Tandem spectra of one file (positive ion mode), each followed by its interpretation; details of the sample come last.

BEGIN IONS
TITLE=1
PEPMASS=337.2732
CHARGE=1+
57.0705 41 C4H9+
67.0548 76 C5H7+
69.0700 100 C5H9+
79.0523 36
81.0696 58 C6H9+
83.0853 60 C6H11+
93.0681 31
109.1028 31
139.1119 41 C9H15O+ (loss of C12H22O2)
163.1497 36
END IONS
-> The ion is C21H37O3+. (p = 0.97).

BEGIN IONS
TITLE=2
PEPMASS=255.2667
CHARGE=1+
41.0392 16 C3H5+
43.0548 22 C3H7+
55.0544 83 C4H7+
57.0707 49 C4H9+ (loss of C13H26O)
69.0694 100 C5H9+ (loss of C12H26O)
71.0858 31 C5H11+ (loss of C12H24O)
82.0734 10
83.0849 49 C6H11+ (loss of C11H24O)
97.1014 37 C7H13+ (loss of C10H22O)
111.1171 7 C8H15+ (loss of C9H20O)
END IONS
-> The ion is C17H35O+. (p = 0.95).

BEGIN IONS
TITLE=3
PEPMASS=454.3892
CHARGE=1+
57.0699 10 C4H9+
123.1156 15 C9H15+
181.1185 10
188.0372 12
249.2221 11 C17H29O+
291.2322 14
301.1342 11
391.3531 14
401.3383 100 C27H45O2+ (loss of 2 H2O + NH3)
419.3497 30 C27H47O3+ (loss of H2O + NH3)
END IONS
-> The ion is C27H52NO4+. (p = 0.91).

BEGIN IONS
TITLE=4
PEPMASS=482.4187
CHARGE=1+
60.0811 11 C3H10N+
85.0283 39 C4H5O2+
86.0968 4 C5H12N+
104.1067 52 C5H14NO+
184.0727 7
339.2491 32
340.2518 75
341.2551 4
341.3034 10 C21H41O3+ (loss of C8H15NO)
482.4167 100 C29H56NO4+ precursor
END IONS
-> [M+H]+ of CAR 22:1, C29H55NO4 (rule-based lipid annotation).

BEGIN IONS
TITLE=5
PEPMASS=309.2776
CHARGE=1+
57.0698 36 C4H9+
67.0544 38 C5H7+
69.0695 99 C5H9+
81.0696 53 C6H9+
83.0852 100 C6H11+
95.0856 52 C7H11+
97.1005 69 C7H13+
109.1010 34 C8H13+
121.1008 31 C9H13+ (loss of C11H24O2)
133.1015 31 C10H13+ (loss of C10H24O2)
END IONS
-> The ion is C20H37O2+. Likely class: Fatty Acyls. (p = 1.00).

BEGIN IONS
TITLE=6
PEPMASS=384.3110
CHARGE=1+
44.0500 9 C2H6N+
67.0540 7 C5H7+
69.0700 14 C5H9+
81.0693 8 C6H9+
83.0861 18 C6H11+
100.0395 24 C4H6NO2+
101.0230 6 C4H5O3+
266.2833 100 C18H36N+ (loss of C4H6O4)
331.3004 6
366.2964 16
END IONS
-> The ion is C22H42NO4+. (p = 0.91).

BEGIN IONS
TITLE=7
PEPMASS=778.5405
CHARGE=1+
134.0932 5
164.0078 9
184.0725 100 C5H15NO4P+
619.4675 25
620.4749 7
637.4847 7 C41H65O5+ (loss of C3H12NO3P)
717.4456 19
760.4860 82
760.5585 20
761.4886 9
END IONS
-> [M+H]+ of PC 36:6, C44H76NO8P (rule-based lipid annotation).

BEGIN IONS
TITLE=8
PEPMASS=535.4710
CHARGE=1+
83.0846 17 C6H11+
97.1001 21 C7H13+
125.0959 34 C8H13O+
171.0954 16
261.2199 18 C18H29O+
363.3618 46 C25H47O+ (loss of C9H16O3)
461.4646 16
489.4652 100 C33H61O2+ (loss of CH2O2)
490.4653 16
517.4624 25 C34H61O3+ (loss of H2O)
END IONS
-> Best ion formula, uncertain: C34H63O4+. (p = 0.54).

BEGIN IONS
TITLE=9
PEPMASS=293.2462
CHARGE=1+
43.0540 42 C3H7+
69.0702 36 C5H9+
79.0536 79 C6H7+
81.0689 100 C6H9+
85.1008 41 C6H13+
93.0697 36 C7H9+
95.0855 35 C7H11+ (loss of C12H22O2)
135.1145 35
149.1313 36 C11H17+ (loss of C8H16O2)
163.1491 39 C12H19+ (loss of C7H14O2)
END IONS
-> Best ion formula, uncertain: C19H33O2+. (p = 0.81).

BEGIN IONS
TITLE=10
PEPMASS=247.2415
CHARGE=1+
79.0535 30 C6H7+ (loss of C12H24)
81.0692 48 C6H9+ (loss of C12H22)
93.0692 49 C7H9+ (loss of C11H22)
95.0852 90 C7H11+ (loss of C11H20)
107.0837 33
109.1010 100 C8H13+ (loss of C10H18)
121.1009 70 C9H13+ (loss of C9H18)
135.1156 82 C10H15+ (loss of C8H16)
149.1321 32 C11H17+ (loss of C7H14)
163.1481 49 C12H19+ (loss of C6H12)
END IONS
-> The ion is C18H31+. (p = 1.00).

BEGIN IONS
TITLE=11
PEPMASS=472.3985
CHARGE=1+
60.0817 12 C3H10N+
69.0594 7
79.0549 7 C6H7+
85.0286 41 C4H5O2+
111.0805 11 C7H11O+
177.1103 6
184.0745 6
185.0717 5
193.1917 7
472.3985 100 C27H54NO5+ precursor
END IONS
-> Level 3: CAR 20:0;O | C27H53NO5 | [M+H]+.

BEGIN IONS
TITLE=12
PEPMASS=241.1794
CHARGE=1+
55.0542 100 C4H7+ (loss of C10H18O3)
57.0699 43 C4H9+ (loss of C10H16O3)
58.0655 55
69.0698 73 C5H9+ (loss of C9H16O3)
81.0694 38 C6H9+ (loss of C8H16O3)
84.0876 40
95.0854 57 C7H11+ (loss of C7H14O3)
97.0643 38 C6H9O+ (loss of C8H16O2)
101.0595 42 C5H9O2+ (loss of C9H16O)
157.0991 52
END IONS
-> The ion is C14H25O3+. (p = 0.92).
Candidates, with the chance of each: Tetradecanedioic acid, O=C(O)CCCCCCCCCCCCC(=O)O as [M+H-H2O]+, p=17%; CCC1(CC)OC(=O)C2CCC1(C)OC2(C)C as [M+H]+, p=5%; not listed, p=78%

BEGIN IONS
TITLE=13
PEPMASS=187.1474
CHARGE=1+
67.0548 22 C5H7+ (loss of C9H12)
79.0539 27 C6H7+ (loss of C8H12)
81.0690 33 C6H9+ (loss of C8H10)
91.0538 33 C7H7+ (loss of C7H12)
105.0683 44
107.0860 37 C8H11+ (loss of C6H8)
117.0693 42 C9H9+ (loss of C5H10)
131.0857 57 C10H11+ (loss of C4H8)
145.1004 100 C11H13+ (loss of C3H6)
159.1154 29 C12H15+ (loss of C2H4)
END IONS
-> The ion is C14H19+. (p = 0.99).

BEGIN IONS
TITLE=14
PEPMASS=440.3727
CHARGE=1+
60.0810 28 C3H10N+
69.0708 7 C5H9+
83.0852 15 C6H11+
85.0285 95 C4H5O2+
86.0960 7 C5H12N+
135.0880 6
184.0740 8
235.2380 16
304.1964 9
440.3719 100 C26H50NO4+ precursor
END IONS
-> The ion is C26H50NO4+. Likely class: Fatty Acyls. (p = 0.93).

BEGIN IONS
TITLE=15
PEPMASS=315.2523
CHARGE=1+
55.0545 37 C4H7+
71.0485 28 C4H7O+
81.0698 100 C6H9+
91.0527 29
93.0716 32
95.0852 34 C7H11+
109.1006 35 C8H13+
121.1005 34 C9H13+ (loss of C9H22O4)
161.1311 31 C12H17+ (loss of C6H18O4)
165.1261 40 C11H17O+ (loss of C7H18O3)
END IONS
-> The ion is C18H35O4+. (p = 0.98).

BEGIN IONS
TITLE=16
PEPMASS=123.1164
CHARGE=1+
41.0390 72 C3H5+ (loss of C6H10)
43.0542 11 C3H7+ (loss of C6H8)
55.0541 35 C4H7+ (loss of C5H8)
64.9780 8
65.0381 12 C5H5+ (loss of C4H10)
67.0548 100 C5H7+ (loss of C4H8)
79.0538 43 C6H7+ (loss of C3H8)
81.0699 77 C6H9+ (loss of C3H6)
82.0397 16
94.0407 14
END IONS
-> The ion is C9H15+. (p = 1.00).

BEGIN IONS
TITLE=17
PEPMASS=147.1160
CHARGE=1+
55.0547 17 C4H7+ (loss of C7H8)
79.0549 12 C6H7+ (loss of C5H8)
91.0547 44 C7H7+ (loss of C4H8)
103.0539 12 C8H7+ (loss of C3H8)
105.0702 76 C8H9+ (loss of C3H6)
107.0859 10 C8H11+ (loss of C3H4)
115.0525 16
117.0696 18 C9H9+ (loss of C2H6)
119.0857 100 C9H11+ (loss of C2H4)
147.1165 23 C11H15+ precursor
END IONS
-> The ion is C11H15+. (p = 1.00).

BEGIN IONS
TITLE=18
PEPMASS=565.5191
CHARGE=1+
57.0697 21 C4H9+
71.0854 19 C5H11+
81.0695 18 C6H9+
83.0857 19 C6H11+
100.1120 26
149.1322 21 C11H17+
247.2405 56 C18H31+
265.2515 100 C18H33O+
507.2485 25
529.4966 21 C36H65O2+ (loss of 2 H2O)
END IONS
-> The ion is C36H69O4+. (p = 0.95).

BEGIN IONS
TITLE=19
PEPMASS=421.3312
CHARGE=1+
71.0852 45 C5H11+
85.1003 40 C6H13+
93.0704 30 C7H9+
109.1009 43 C8H13+
121.1005 37 C9H13+
135.1165 38 C10H15+
177.1662 41
361.3063 62
385.3101 66 C26H41O2+ (loss of 2 H2O)
403.3188 100 C26H43O3+ (loss of H2O)
END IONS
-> The ion is C26H45O4+. (p = 1.00).
Candidates for C26H44O4 [M+H]+, with the chance of each: Obeticholic acid, CCC1C(O)C2C3CCC(C(C)CCC(=O)O)C3(C)CCC2C2(C)CCC(O)CC12, p=12%; CCCCCC=CC1C(CC)C=CC(CC(=O)O)C1CCCCCCCCC(=O)O, p=4%; not listed, p=84%

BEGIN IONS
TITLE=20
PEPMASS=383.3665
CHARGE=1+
81.0696 49 C6H9+
95.0856 34 C7H11+
109.1021 47 C8H13+
111.1158 33 C8H15+
133.1006 42 C10H13+
135.1159 66 C10H15+
147.1152 52
149.1303 33
161.1314 43 C12H17+
383.3662 100 C28H47+ precursor
END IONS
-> The ion is C28H47+. (p = 0.95).
Candidates for C28H48O [M+H-H2O]+, with the chance of each: Campesterol, CC(C)C(C)CCC(C)C1CCC2C3CC=C4CC(O)CCC4(C)C3CCC12C, p=36%; not listed, p=64%

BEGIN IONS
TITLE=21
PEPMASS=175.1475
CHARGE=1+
41.0383 24 C3H5+ (loss of C10H14)
57.0694 13 C4H9+ (loss of C9H10)
77.0390 23 C6H5+ (loss of C7H14)
79.0546 30 C6H7+ (loss of C7H12)
91.0537 100 C7H7+ (loss of C6H12)
98.9823 11
105.0692 64 C8H9+ (loss of C5H10)
119.0834 24
133.0983 13
175.1446 13
END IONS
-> The ion is C13H19+. (p = 0.99).

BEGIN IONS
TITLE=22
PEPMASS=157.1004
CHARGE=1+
52.9488 14
55.0552 4 C4H7+ (loss of C8H6)
83.9305 6
96.9380 6
115.0553 6 C9H7+ (loss of C3H6)
128.0613 8
129.0697 8 C10H9+ (loss of C2H4)
141.0699 31 C11H9+ (loss of CH4)
142.0768 100 C11H10+•
157.0985 11
END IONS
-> The ion is C12H13+. (p = 1.00).

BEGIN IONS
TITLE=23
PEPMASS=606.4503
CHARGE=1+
86.0938 17
104.1069 44 C5H14NO+
107.0833 23
184.0726 78 C5H15NO4P+
258.1072 38
295.2244 15 C18H31O3+
365.3174 13 C20H46O3P+
500.3110 14
588.4209 28
606.4485 100 C32H65NO7P+ precursor
END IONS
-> lysophosphatidylcholine; LPC 24:1; C32H64NO7P; [M+H]+.

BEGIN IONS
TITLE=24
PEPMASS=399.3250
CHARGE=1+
57.0707 100 C4H9+
69.0698 41 C5H9+
71.0851 38 C5H11+
81.0698 40 C6H9+
83.0856 96 C6H11+
109.1000 34 C8H13+
159.1138 32
245.1498 34
381.3149 42 C27H41O+ (loss of H2O)
399.3235 47 C27H43O2+ precursor
END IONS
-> The ion is C27H43O2+. (p = 0.95).

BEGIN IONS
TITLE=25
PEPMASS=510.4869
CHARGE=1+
97.0616 6
177.1509 8
184.0672 8
236.2358 100 C16H30N+
254.2479 10 C16H32NO+
261.1622 7
264.2658 69
282.2787 22 C18H36NO+
447.8740 6
492.4745 38 C32H62NO2+ (loss of H2O)
END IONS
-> ceramide; Cer 32:1;O2; C32H63NO3; [M+H]+.

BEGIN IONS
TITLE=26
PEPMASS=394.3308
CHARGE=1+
85.0644 6
86.0965 100 C5H12N+
95.0850 6 C7H11+
96.0871 8
109.1009 17 C8H13+
113.0956 9
130.0833 6
132.1018 93 C6H14NO2+
376.3027 8
394.3344 7 C24H44NO3+ precursor
END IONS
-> Tentative: FA 18:2 amide of leucine (C24H43NO3, [M+H]+). Double-bond position and branching are not determined. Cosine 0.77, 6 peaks.

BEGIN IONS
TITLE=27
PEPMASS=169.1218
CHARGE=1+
41.0392 23 C3H5+ (loss of C7H12O2)
43.0554 21
55.0546 100 C4H7+ (loss of C6H10O2)
67.0544 66 C5H7+ (loss of C5H10O2)
79.0532 23 C6H7+ (loss of C4H10O2)
81.0702 72 C6H9+ (loss of C4H8O2)
91.0547 17 C7H7+ (loss of C3H10O2)
93.0706 35 C7H9+ (loss of C3H8O2)
96.9377 19
107.0845 21 C8H11+ (loss of C2H6O2)
END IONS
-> The ion is C10H17O2+. (p = 1.00).

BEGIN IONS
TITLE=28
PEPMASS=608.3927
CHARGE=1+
73.0662 3
100.1099 3
104.1061 7 C5H14NO+
105.1091 4
184.0730 100 C5H15NO4P+
521.2313 2
551.4144 2
590.4591 2
608.3936 18 C30H59NO9P+ precursor
END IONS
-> The ion is C30H59NO9P+. Likely class: Glycerophospholipids. (p = 0.96).

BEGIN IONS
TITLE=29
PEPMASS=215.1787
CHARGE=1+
41.0389 48 C3H5+ (loss of C13H18)
79.0544 72 C6H7+ (loss of C10H16)
81.0700 67 C6H9+ (loss of C10H14)
95.0851 39 C7H11+ (loss of C9H12)
105.0698 76 C8H9+ (loss of C8H14)
117.0706 86 C9H9+ (loss of C7H14)
131.0846 100 C10H11+ (loss of C6H12)
133.1012 78 C10H13+ (loss of C6H10)
145.0984 45
159.1154 35 C12H15+ (loss of C4H8)
END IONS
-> The ion is C16H23+. (p = 1.00).

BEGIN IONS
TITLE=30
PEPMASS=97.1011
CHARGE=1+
41.0393 36 C3H5+ (loss of C4H8)
53.0389 12 C4H5+ (loss of C3H8)
55.0176 10
55.0548 100 C4H7+ (loss of C3H6)
55.9462 6
57.0681 2
69.0330 5
69.0686 9 C5H9+ (loss of C2H4)
77.0394 5
79.0555 5
END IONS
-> The ion is C7H13+. (p = 0.95).
Candidates for C7H14O [M+H-H2O]+, with the chance of each: 3-methylcyclohexan-1-ol, CC1CCCC(O)C1, p=6%; hept-1-en-3-ol, C=CC(O)CCCC, p=5%; 1-methylcyclohexanol, CC1(O)CCCCC1, p=5%; heptan-2-one, CCCCCC(C)=O, p=4%; not listed, p=80%

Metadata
Organism: Homo sapiens
Mass spectrometer: 6545 Q-TOF LC/MS
Title: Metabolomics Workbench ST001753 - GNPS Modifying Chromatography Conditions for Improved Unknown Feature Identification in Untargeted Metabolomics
